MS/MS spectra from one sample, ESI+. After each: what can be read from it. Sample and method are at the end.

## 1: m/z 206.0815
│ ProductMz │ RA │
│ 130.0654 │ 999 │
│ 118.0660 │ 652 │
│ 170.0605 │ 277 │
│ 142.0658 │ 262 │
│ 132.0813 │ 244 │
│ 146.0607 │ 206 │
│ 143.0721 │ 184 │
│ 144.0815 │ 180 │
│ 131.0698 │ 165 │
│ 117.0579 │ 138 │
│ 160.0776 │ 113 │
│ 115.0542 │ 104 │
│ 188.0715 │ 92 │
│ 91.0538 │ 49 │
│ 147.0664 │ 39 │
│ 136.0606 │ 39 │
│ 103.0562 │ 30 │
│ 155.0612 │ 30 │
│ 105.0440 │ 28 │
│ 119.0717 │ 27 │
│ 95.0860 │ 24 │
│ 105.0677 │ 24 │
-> Diagnostic: 130.0654 indolylmethyl (quinolinium). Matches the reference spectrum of Indolelactic acid. Formula C11H11NO3, ion [M+H]+, structure c1(CC(O)C(=O)O)c[nH]c2ccccc12. Retention time: 192 s.

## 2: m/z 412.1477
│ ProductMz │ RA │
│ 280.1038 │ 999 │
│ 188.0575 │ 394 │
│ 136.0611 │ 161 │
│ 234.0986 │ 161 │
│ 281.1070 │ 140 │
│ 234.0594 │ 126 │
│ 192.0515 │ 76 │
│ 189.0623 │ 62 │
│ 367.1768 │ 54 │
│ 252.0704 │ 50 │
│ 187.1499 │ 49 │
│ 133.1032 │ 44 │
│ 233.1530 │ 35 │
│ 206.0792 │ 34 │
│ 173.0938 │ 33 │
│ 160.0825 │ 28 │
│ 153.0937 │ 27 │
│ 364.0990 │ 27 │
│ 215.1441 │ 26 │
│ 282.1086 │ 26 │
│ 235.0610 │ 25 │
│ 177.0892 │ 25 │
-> C16H22N5O8+; most likely C16H21N5O8 as [M+H]+. No structure assigned. Likely class: Purine nucleosides. (p = 0.97). Retention time: 194 s.
Structure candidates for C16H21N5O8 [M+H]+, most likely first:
CCOC(=O)CC(Nc1ncnc2c1ncn2C1OC(CO)C(O)C1O)C(=O)O (in silico), p=0.17
CCOC(=O)C(CC(=O)O)Nc1ncnc2c1ncn2C1OC(CO)C(O)C1O (in silico), p=0.05
none of these, p=0.78

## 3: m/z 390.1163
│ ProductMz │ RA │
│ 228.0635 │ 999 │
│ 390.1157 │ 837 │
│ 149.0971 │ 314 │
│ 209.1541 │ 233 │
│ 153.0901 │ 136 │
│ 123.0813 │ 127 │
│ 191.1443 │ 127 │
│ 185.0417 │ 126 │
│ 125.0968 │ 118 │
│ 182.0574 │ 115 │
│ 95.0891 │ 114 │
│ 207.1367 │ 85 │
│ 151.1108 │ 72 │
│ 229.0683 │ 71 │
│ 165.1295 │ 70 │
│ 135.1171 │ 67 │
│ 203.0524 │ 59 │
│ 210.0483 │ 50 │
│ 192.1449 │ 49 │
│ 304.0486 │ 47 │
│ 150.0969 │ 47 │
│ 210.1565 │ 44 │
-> Peaks explained: 228.0635 C11H11NNaO3+, 153.0901 C7H14NaO2+, 149.0971 C10H13O+, 123.0813 C8H11O+. C17H21NNaO8+; most likely C17H21NO8 as [M+Na]+. No structure assigned. (p = 0.96). Retention time: 195 s.

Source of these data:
Source given for the study: food fermentation metagenome
MS platform: maXis
Preparation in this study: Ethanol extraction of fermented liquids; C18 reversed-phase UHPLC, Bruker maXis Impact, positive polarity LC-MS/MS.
Study design: Untargeted LC-MS/MS metabolomics of commercial and homemade fermented beverages and related liquid foods (beer, wine, kombucha, spirits, kefir and others) from the Global FoodOmics project. Samples differ by product type and there is no experimental intervention.
Extract: ethanol
Method: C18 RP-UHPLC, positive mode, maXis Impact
Project: GFOP - Food - Plate3 fermentedLQ
